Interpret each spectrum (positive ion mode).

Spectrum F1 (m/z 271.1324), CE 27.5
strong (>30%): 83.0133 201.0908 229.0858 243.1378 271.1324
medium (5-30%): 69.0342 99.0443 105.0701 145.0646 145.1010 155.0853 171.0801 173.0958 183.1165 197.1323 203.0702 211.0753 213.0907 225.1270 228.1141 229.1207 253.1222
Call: Ion formula C17H19O3+; adduct and structure open.
Annotated peaks: 69.0342 = C4H5O+; 83.0133 = C4H3O2+; 99.0443 = C5H7O2+; 105.0701 = C8H9+; 145.0646 = C10H9O+; 145.1010 = C11H13+; 155.0853 = C12H11+; 171.0801 = C12H11O+; 173.0958 = C12H13O+ loss of C5H6O2; 183.1165 = C14H15+ loss of C3H4O3; 197.1323 = C15H17+ loss of C2H2O3; 201.0908 = C13H13O2+ loss of C4H6O; 203.0702 = C12H11O3+ loss of C5H8; 211.0753 = C14H11O2+ loss of C3H8O; 213.0907 = C14H13O2+ loss of C3H6O; 225.1270 = C16H17O+ loss of CH2O2; 228.1141 = C15H16O2+•; 229.0858 = C14H13O3+ loss of C3H6; 243.1378 = C16H19O2+ loss of CO; 253.1222 = C17H17O2+ loss of H2O; 271.1324 = C17H19O3+ (precursor)

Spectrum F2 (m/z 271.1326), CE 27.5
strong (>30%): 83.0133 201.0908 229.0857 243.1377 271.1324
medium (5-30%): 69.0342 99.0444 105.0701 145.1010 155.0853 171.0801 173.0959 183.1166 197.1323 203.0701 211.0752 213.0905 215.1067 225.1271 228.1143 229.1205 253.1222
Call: Ion formula C17H19O3+; adduct and structure open.
Annotated peaks: 69.0342 = C4H5O+; 83.0133 = C4H3O2+; 99.0444 = C5H7O2+; 105.0701 = C8H9+; 145.1010 = C11H13+; 155.0853 = C12H11+; 171.0801 = C12H11O+; 173.0959 = C12H13O+ loss of C5H6O2; 183.1166 = C14H15+ loss of C3H4O3; 197.1323 = C15H17+ loss of C2H2O3; 201.0908 = C13H13O2+ loss of C4H6O; 203.0701 = C12H11O3+ loss of C5H8; 211.0752 = C14H11O2+ loss of C3H8O; 213.0905 = C14H13O2+ loss of C3H6O; 215.1067 = C14H15O2+ loss of C3H4O; 225.1271 = C16H17O+ loss of CH2O2; 228.1143 = C15H16O2+•; 229.0857 = C14H13O3+ loss of C3H6; 243.1377 = C16H19O2+ loss of CO; 253.1222 = C17H17O2+ loss of H2O; 271.1324 = C17H19O3+ (precursor)

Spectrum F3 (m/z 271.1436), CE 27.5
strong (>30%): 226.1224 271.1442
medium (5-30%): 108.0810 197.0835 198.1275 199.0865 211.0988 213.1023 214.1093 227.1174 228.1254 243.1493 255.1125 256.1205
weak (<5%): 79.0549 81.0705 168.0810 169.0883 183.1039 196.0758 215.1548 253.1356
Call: Ion C16H19N2O2+, likely [M+H]+ of C16H18N2O2; structure open.
Annotated peaks: 79.0549 = C6H7+; 81.0705 = C6H9+; 108.0810 = C7H10N+; 168.0810 = C12H10N+; 169.0883 = C12H11N+•; 183.1039 = C13H13N+•; 196.0758 = C13H10NO+ loss of C3H9NO; 197.0835 = C13H11NO+•; 198.1275 = C14H16N+ loss of C2H3NO2; 199.0865 = C12H11N2O+ loss of C4H8O; 211.0988 = C14H13NO+•; 213.1023 = C13H13N2O+ loss of C3H6O; 215.1548 = C14H19N2+ loss of C2O2; 226.1224 = C15H16NO+ loss of CH3NO; 227.1174 = C14H15N2O+ loss of C2H4O; 228.1254 = C14H16N2O+•; 243.1493 = C15H19N2O+ loss of CO; 255.1125 = C15H15N2O2+ loss of CH4; 256.1205 = C15H16N2O2+•; 271.1442 = C16H19N2O2+ (precursor)

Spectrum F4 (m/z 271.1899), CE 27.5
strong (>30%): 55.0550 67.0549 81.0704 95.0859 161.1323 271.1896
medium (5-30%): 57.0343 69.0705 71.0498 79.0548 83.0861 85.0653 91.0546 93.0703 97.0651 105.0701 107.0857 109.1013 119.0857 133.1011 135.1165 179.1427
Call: Ion formula C15H27O4+; adduct and structure open.
Annotated peaks: 55.0550 = C4H7+; 57.0343 = C3H5O+; 67.0549 = C5H7+; 69.0705 = C5H9+; 71.0498 = C4H7O+; 79.0548 = C6H7+; 81.0704 = C6H9+; 83.0861 = C6H11+; 85.0653 = C5H9O+; 91.0546 = C7H7+; 93.0703 = C7H9+; 95.0859 = C7H11+; 97.0651 = C6H9O+; 105.0701 = C8H9+; 107.0857 = C8H11+; 109.1013 = C8H13+; 119.0857 = C9H11+; 133.1011 = C10H13+; 135.1165 = C10H15+; 161.1323 = C12H17+; 179.1427 = C12H19O+ loss of C3H8O3; 271.1896 = C15H27O4+ (precursor)

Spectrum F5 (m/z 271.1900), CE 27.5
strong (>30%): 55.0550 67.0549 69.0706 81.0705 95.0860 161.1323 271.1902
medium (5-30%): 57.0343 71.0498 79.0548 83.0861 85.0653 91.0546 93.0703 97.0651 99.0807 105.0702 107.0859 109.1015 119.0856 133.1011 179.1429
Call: Ion formula C15H27O4+; adduct and structure open.
Annotated peaks: 55.0550 = C4H7+; 57.0343 = C3H5O+; 67.0549 = C5H7+; 69.0706 = C5H9+; 71.0498 = C4H7O+; 79.0548 = C6H7+; 81.0705 = C6H9+; 83.0861 = C6H11+; 85.0653 = C5H9O+; 91.0546 = C7H7+; 93.0703 = C7H9+; 95.0860 = C7H11+; 97.0651 = C6H9O+; 99.0807 = C6H11O+; 105.0702 = C8H9+; 107.0859 = C8H11+; 109.1015 = C8H13+; 119.0856 = C9H11+; 133.1011 = C10H13+; 161.1323 = C12H17+; 179.1429 = C12H19O+ loss of C3H8O3; 271.1902 = C15H27O4+ (precursor)

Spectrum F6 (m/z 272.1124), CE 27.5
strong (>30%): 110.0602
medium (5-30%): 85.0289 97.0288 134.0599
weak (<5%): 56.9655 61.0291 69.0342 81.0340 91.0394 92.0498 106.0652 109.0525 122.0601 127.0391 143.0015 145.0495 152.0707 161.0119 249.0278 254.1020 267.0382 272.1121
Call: Ion C12H18NO6+, likely [M+H]+ of C12H17NO6; structure open.
Ranked candidates for C12H17NO6 [M+H]+: 0.48 2-(2-aminophenoxy)-6-(hydroxymethyl)oxane-3,4,5-triol, Nc1ccccc1OC1OC(CO)C(O)C(O)C1O; 0.11 P-aminophenyl-alpha-galactopyranoside, Nc1ccc(OC2OC(CO)C(O)C(O)C2O)cc1; 0.41 something else
Annotated peaks: 69.0342 = C4H5O+; 85.0289 = C4H5O2+; 92.0498 = C6H6N+; 97.0288 = C5H5O2+; 110.0602 = C6H8NO+; 134.0599 = C8H8NO+; 145.0495 = C6H9O4+; 272.1121 = C12H18NO6+ (precursor)

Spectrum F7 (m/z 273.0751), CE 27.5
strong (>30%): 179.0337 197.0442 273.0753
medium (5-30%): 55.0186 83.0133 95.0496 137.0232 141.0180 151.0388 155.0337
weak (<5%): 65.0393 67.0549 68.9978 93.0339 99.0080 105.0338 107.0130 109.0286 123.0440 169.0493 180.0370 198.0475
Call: Ion C15H13O5+, likely [M+H]+ of C15H12O5; structure open.
Ranked candidates for C15H12O5 [M+H]+: 0.17 CC(=O)c1cc(C(=O)C=Cc2ccco2)c(O)cc1O; 0.83 something else
Annotated peaks: 55.0186 = C3H3O+; 83.0133 = C4H3O2+; 95.0496 = C6H7O+; 137.0232 = C7H5O3+; 141.0180 = C6H5O4+; 151.0388 = C8H7O3+; 155.0337 = C7H7O4+; 179.0337 = C9H7O4+ loss of C6H6O; 197.0442 = C9H9O5+ loss of C6H4; 273.0753 = C15H13O5+ (precursor)

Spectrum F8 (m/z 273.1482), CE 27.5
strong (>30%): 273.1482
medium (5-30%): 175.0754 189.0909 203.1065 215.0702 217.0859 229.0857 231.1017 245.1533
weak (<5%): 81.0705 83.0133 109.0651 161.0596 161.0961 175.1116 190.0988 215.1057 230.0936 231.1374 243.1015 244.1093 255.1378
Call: Ion formula C17H21O3+; adduct and structure open.
Annotated peaks: 81.0705 = C6H9+; 83.0133 = C4H3O2+; 109.0651 = C7H9O+; 161.0596 = C10H9O2+; 161.0961 = C11H13O+; 175.0754 = C11H11O2+ loss of C6H10O; 175.1116 = C12H15O+ loss of C5H6O2; 189.0909 = C12H13O2+ loss of C5H8O; 190.0988 = C12H14O2+•; 203.1065 = C13H15O2+ loss of C4H6O; 215.0702 = C13H11O3+ loss of C4H10; 217.0859 = C13H13O3+ loss of C4H8; 229.0857 = C14H13O3+ loss of C3H8; 230.0936 = C14H14O3+•; 231.1017 = C14H15O3+ loss of C3H6; 231.1374 = C15H19O2+ loss of C2H2O; 243.1015 = C15H15O3+ loss of C2H6; 244.1093 = C15H16O3+•; 245.1533 = C16H21O2+ loss of CO; 255.1378 = C17H19O2+ loss of H2O; 273.1482 = C17H21O3+ (precursor)

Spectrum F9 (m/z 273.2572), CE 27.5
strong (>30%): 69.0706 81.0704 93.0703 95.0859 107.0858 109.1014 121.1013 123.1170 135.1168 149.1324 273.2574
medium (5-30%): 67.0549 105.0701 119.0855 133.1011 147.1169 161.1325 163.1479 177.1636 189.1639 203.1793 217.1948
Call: Ion formula C20H33+; adduct and structure open.
Annotated peaks: 67.0549 = C5H7+; 69.0706 = C5H9+; 81.0704 = C6H9+; 93.0703 = C7H9+; 95.0859 = C7H11+; 105.0701 = C8H9+; 107.0858 = C8H11+; 109.1014 = C8H13+; 119.0855 = C9H11+; 121.1013 = C9H13+; 123.1170 = C9H15+; 133.1011 = C10H13+; 135.1168 = C10H15+; 147.1169 = C11H15+; 149.1324 = C11H17+; 161.1325 = C12H17+; 163.1479 = C12H19+; 177.1636 = C13H21+ loss of C7H12; 189.1639 = C14H21+ loss of C6H12; 203.1793 = C15H23+ loss of C5H10; 217.1948 = C16H25+ loss of C4H8; 273.2574 = C20H33+ (precursor)

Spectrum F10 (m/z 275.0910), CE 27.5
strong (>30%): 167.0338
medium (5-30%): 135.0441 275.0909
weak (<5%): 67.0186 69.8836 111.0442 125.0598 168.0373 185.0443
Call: Ion C15H15O5+, likely [M+H]+ of C15H14O5; structure open.
Ranked candidates for C15H14O5 [M+H]+: 0.16 COc1ccc(C(=O)c2c(O)cc(OC)cc2O)cc1 (in silico); 0.03 COc1cccc(C(=O)c2c(O)cc(OC)cc2O)c1 (in silico); 0.81 something else
Annotated peaks: 135.0441 = C8H7O2+; 167.0338 = C8H7O4+; 275.0909 = C15H15O5+ (precursor)

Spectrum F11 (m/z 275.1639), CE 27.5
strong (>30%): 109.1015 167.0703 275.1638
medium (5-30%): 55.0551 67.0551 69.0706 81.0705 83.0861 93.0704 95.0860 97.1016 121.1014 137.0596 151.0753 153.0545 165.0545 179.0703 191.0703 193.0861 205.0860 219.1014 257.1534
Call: Ion formula C17H23O3+; adduct and structure open.
Annotated peaks: 55.0551 = C4H7+; 67.0551 = C5H7+; 69.0706 = C5H9+; 81.0705 = C6H9+; 83.0861 = C6H11+; 93.0704 = C7H9+; 95.0860 = C7H11+; 97.1016 = C7H13+; 109.1015 = C8H13+; 121.1014 = C9H13+; 137.0596 = C8H9O2+; 151.0753 = C9H11O2+; 153.0545 = C8H9O3+; 165.0545 = C9H9O3+; 167.0703 = C9H11O3+; 179.0703 = C10H11O3+ loss of C7H12; 191.0703 = C11H11O3+ loss of C6H12; 193.0861 = C11H13O3+ loss of C6H10; 205.0860 = C12H13O3+ loss of C5H10; 219.1014 = C13H15O3+ loss of C4H8; 257.1534 = C17H21O2+ loss of H2O; 275.1638 = C17H23O3+ (precursor)

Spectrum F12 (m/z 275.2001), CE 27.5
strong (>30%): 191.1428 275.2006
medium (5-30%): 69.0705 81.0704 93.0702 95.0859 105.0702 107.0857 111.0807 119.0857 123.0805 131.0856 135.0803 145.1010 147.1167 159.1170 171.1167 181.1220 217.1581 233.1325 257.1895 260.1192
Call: Ion formula C18H27O2+; adduct and structure open.
Annotated peaks: 69.0705 = C5H9+; 81.0704 = C6H9+; 93.0702 = C7H9+; 95.0859 = C7H11+; 105.0702 = C8H9+; 107.0857 = C8H11+; 111.0807 = C7H11O+; 119.0857 = C9H11+; 123.0805 = C8H11O+; 131.0856 = C10H11+; 135.0803 = C9H11O+; 145.1010 = C11H13+; 147.1167 = C11H15+; 159.1170 = C12H15+; 171.1167 = C13H15+; 181.1220 = C11H17O2+ loss of C7H10; 191.1428 = C13H19O+ loss of C5H8O; 217.1581 = C15H21O+ loss of C3H6O; 257.1895 = C18H25O+ loss of H2O; 275.2006 = C18H27O2+ (precursor)

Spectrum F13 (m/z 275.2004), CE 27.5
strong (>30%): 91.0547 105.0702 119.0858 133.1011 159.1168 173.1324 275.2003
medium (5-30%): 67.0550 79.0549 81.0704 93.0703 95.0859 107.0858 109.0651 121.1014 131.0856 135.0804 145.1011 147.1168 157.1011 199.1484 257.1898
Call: Ion formula C18H27O2+; adduct and structure open.
Annotated peaks: 67.0550 = C5H7+; 79.0549 = C6H7+; 81.0704 = C6H9+; 91.0547 = C7H7+; 93.0703 = C7H9+; 95.0859 = C7H11+; 105.0702 = C8H9+; 107.0858 = C8H11+; 109.0651 = C7H9O+; 119.0858 = C9H11+; 121.1014 = C9H13+; 131.0856 = C10H11+; 133.1011 = C10H13+; 135.0804 = C9H11O+; 145.1011 = C11H13+; 147.1168 = C11H15+; 157.1011 = C12H13+; 159.1168 = C12H15+; 173.1324 = C13H17+; 199.1484 = C15H19+ loss of C3H8O2; 257.1898 = C18H25O+ loss of H2O; 275.2003 = C18H27O2+ (precursor)

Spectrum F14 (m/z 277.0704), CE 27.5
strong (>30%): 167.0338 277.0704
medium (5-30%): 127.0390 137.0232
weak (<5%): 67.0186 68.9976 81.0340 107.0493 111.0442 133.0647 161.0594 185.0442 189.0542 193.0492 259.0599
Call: Ion C14H13O6+, likely [M+H]+ of C14H12O6; structure open.
Annotated peaks: 127.0390 = C6H7O3+; 137.0232 = C7H5O3+; 167.0338 = C8H7O4+; 277.0704 = C14H13O6+ (precursor)

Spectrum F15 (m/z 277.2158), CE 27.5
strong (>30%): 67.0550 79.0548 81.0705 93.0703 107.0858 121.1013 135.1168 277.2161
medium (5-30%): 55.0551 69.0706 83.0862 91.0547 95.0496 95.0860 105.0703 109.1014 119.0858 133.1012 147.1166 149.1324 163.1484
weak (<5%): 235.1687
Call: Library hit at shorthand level: FA 18:3;O | C18H30O3 | [M+H-H2O]+.
Annotated peaks: 55.0551 = C4H7+; 67.0550 = C5H7+; 69.0706 = C5H9+; 79.0548 = C6H7+; 81.0705 = C6H9+; 83.0862 = C6H11+; 91.0547 = C7H7+; 93.0703 = C7H9+; 95.0496 = C6H7O+; 95.0860 = C7H11+; 105.0703 = C8H9+; 107.0858 = C8H11+; 109.1014 = C8H13+; 119.0858 = C9H11+; 121.1013 = C9H13+; 133.1012 = C10H13+; 135.1168 = C10H15+; 147.1166 = C11H15+; 149.1324 = C11H17+; 163.1484 = C12H19+; 235.1687 = C15H23O2+ loss of C3H6; 277.2161 = C18H29O2+ (precursor)

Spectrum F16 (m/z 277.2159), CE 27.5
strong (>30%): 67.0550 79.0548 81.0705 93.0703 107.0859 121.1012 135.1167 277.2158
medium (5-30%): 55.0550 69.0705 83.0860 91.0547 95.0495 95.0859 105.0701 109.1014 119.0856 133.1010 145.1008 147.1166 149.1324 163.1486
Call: Ion formula C18H29O2+; adduct and structure open.
Annotated peaks: 55.0550 = C4H7+; 67.0550 = C5H7+; 69.0705 = C5H9+; 79.0548 = C6H7+; 81.0705 = C6H9+; 83.0860 = C6H11+; 91.0547 = C7H7+; 93.0703 = C7H9+; 95.0495 = C6H7O+; 95.0859 = C7H11+; 105.0701 = C8H9+; 107.0859 = C8H11+; 109.1014 = C8H13+; 119.0856 = C9H11+; 121.1012 = C9H13+; 133.1010 = C10H13+; 135.1167 = C10H15+; 145.1008 = C11H13+; 147.1166 = C11H15+; 149.1324 = C11H17+; 163.1486 = C12H19+; 277.2158 = C18H29O2+ (precursor)

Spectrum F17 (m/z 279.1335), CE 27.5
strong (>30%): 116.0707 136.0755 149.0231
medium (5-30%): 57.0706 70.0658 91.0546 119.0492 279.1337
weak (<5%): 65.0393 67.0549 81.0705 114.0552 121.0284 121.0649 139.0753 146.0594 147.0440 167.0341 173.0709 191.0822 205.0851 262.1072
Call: Ion C14H19N2O4+, likely [M+H]+ of C14H18N2O4; structure open.
Ranked candidates for C14H18N2O4 [M+H]+: 0.26 tyrosyl-proline, NC(Cc1ccc(O)cc1)C(=O)N1CCCC1C(=O)O; 0.74 something else
Annotated peaks: 57.0706 = C4H9+; 70.0658 = C4H8N+; 91.0546 = C7H7+; 116.0707 = C5H10NO2+; 119.0492 = C8H7O+; 136.0755 = C8H10NO+; 149.0231 = C8H5O3+; 279.1337 = C14H19N2O4+ (precursor)

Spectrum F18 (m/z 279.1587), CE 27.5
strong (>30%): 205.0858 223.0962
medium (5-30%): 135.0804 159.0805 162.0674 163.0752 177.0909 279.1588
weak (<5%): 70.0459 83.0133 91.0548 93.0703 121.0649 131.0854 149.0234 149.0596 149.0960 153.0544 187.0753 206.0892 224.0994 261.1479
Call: Ion formula C16H23O4+; adduct and structure open.
Annotated peaks: 83.0133 = C4H3O2+; 135.0804 = C9H11O+; 149.0960 = C10H13O+; 159.0805 = C11H11O+; 163.0752 = C10H11O2+; 177.0909 = C11H13O2+; 205.0858 = C12H13O3+ loss of C4H10O; 223.0962 = C12H15O4+ loss of C4H8; 279.1588 = C16H23O4+ (precursor)

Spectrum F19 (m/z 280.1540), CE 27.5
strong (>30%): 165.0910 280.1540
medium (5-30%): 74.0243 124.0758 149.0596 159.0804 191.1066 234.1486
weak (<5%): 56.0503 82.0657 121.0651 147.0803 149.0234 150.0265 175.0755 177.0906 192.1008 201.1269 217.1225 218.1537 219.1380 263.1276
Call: Ion formula C15H22NO4+; adduct and structure open.
Annotated peaks: 56.0503 = C3H6N+; 74.0243 = C2H4NO2+; 82.0657 = C5H8N+; 121.0651 = C8H9O+; 124.0758 = C7H10NO+; 147.0803 = C10H11O+; 149.0234 = C8H5O3+; 149.0596 = C9H9O2+; 159.0804 = C11H11O+; 165.0910 = C10H13O2+; 175.0755 = C11H11O2+; 177.0906 = C11H13O2+; 191.1066 = C12H15O2+ loss of C3H7NO2; 201.1269 = C14H17O+ loss of CH5NO3; 217.1225 = C14H17O2+ loss of CH5NO2; 218.1537 = C14H20NO+ loss of CH2O3; 219.1380 = C14H19O2+ loss of CH3NO2; 234.1486 = C14H20NO2+ loss of CH2O2; 263.1276 = C15H19O4+ loss of NH3; 280.1540 = C15H22NO4+ (precursor)

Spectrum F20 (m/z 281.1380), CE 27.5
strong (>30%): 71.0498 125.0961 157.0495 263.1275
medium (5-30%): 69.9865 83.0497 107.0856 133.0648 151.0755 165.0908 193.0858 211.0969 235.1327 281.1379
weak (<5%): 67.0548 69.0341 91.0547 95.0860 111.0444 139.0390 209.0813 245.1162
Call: Ion C15H21O5+, likely [M+H]+ of C15H20O5; structure open.
Annotated peaks: 67.0548 = C5H7+; 69.0341 = C4H5O+; 71.0498 = C4H7O+; 83.0497 = C5H7O+; 107.0856 = C8H11+; 111.0444 = C6H7O2+; 125.0961 = C8H13O+; 133.0648 = C9H9O+; 139.0390 = C7H7O3+; 151.0755 = C9H11O2+; 157.0495 = C7H9O4+; 165.0908 = C10H13O2+; 193.0858 = C11H13O3+ loss of C4H8O2; 211.0969 = C11H15O4+ loss of C4H6O; 235.1327 = C14H19O3+ loss of CH2O2; 263.1275 = C15H19O4+ loss of H2O; 281.1379 = C15H21O5+ (precursor)

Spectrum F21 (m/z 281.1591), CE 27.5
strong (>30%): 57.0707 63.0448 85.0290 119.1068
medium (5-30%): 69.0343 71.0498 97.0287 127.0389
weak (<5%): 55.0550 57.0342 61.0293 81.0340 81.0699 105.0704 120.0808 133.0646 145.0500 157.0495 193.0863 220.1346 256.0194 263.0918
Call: Ion C12H25O7+, likely [M+H]+ of C12H24O7; structure open.
Ranked candidates for C12H24O7 [M+H]+: 0.22 2-(2-butoxyethoxy)-6-(hydroxymethyl)oxane-3,4,5-triol, CCCCOCCOC1OC(CO)C(O)C(O)C1O (in silico); 0.78 something else
Annotated peaks: 55.0550 = C4H7+; 57.0707 = C4H9+; 61.0293 = C2H5O2+; 63.0448 = C2H7O2+; 69.0343 = C4H5O+; 71.0498 = C4H7O+; 85.0290 = C4H5O2+; 97.0287 = C5H5O2+; 119.1068 = C6H15O2+; 127.0389 = C6H7O3+

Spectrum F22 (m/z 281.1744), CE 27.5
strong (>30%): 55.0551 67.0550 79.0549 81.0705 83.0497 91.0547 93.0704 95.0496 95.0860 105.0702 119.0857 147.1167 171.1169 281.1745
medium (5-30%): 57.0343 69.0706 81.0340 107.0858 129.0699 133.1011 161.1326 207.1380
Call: Ion formula C16H25O4+; adduct and structure open.
Annotated peaks: 55.0551 = C4H7+; 57.0343 = C3H5O+; 67.0550 = C5H7+; 69.0706 = C5H9+; 79.0549 = C6H7+; 81.0340 = C5H5O+; 81.0705 = C6H9+; 83.0497 = C5H7O+; 91.0547 = C7H7+; 93.0704 = C7H9+; 95.0496 = C6H7O+; 95.0860 = C7H11+; 105.0702 = C8H9+; 107.0858 = C8H11+; 119.0857 = C9H11+; 129.0699 = C10H9+; 133.1011 = C10H13+; 147.1167 = C11H15+; 161.1326 = C12H17+; 171.1169 = C13H15+; 207.1380 = C13H19O2+ loss of C3H6O2; 281.1745 = C16H25O4+ (precursor)

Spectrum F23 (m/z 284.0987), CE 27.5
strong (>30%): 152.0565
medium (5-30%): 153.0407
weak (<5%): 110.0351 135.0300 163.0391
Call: Ion C10H14N5O5+, likely [M+H]+ of C10H13N5O5; structure open.
Ranked candidates for C10H13N5O5 [M+H]+: 0.43 Guanosine, Nc1nc2c(ncn2C2OC(CO)C(O)C2O)c(=O)[nH]1; 0.57 something else
Annotated peaks: 135.0300 = C5H3N4O+; 152.0565 = C5H6N5O+; 153.0407 = C5H5N4O2+

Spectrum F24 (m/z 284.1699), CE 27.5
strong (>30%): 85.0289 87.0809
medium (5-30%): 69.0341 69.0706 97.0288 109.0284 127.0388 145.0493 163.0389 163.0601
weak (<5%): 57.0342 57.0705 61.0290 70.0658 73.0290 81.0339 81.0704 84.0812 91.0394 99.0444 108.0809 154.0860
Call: Ion C11H26NO7+, likely [M+NH4]+ of C11H22O7; structure open.
Annotated peaks: 61.0290 = C2H5O2+; 69.0341 = C4H5O+; 69.0706 = C5H9+; 85.0289 = C4H5O2+; 87.0809 = C5H11O+; 97.0288 = C5H5O2+; 109.0284 = C6H5O2+; 127.0388 = C6H7O3+; 145.0493 = C6H9O4+

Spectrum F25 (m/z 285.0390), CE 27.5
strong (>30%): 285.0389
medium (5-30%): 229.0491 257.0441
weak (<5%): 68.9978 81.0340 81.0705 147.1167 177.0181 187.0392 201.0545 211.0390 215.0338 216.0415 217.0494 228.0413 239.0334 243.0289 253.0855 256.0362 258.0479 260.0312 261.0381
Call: Ion C15H9O6+, likely [M+H]+ of C15H8O6; structure open.
Annotated peaks: 68.9978 = C3HO2+; 177.0181 = C9H5O4+; 187.0392 = C11H7O3+ loss of C4H2O3; 201.0545 = C12H9O3+ loss of C3O3; 211.0390 = C13H7O3+ loss of C2H2O3; 215.0338 = C12H7O4+ loss of C3H2O2; 228.0413 = C13H8O4+•; 229.0491 = C13H9O4+ loss of C2O2; 243.0289 = C13H7O5+ loss of C2H2O; 256.0362 = C14H8O5+•; 257.0441 = C14H9O5+ loss of CO; 260.0312 = C13H8O6+•; 285.0389 = C15H9O6+ (precursor)

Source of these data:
Study organism: Hypericum longistylum
MS platform: Q Exactive
Title: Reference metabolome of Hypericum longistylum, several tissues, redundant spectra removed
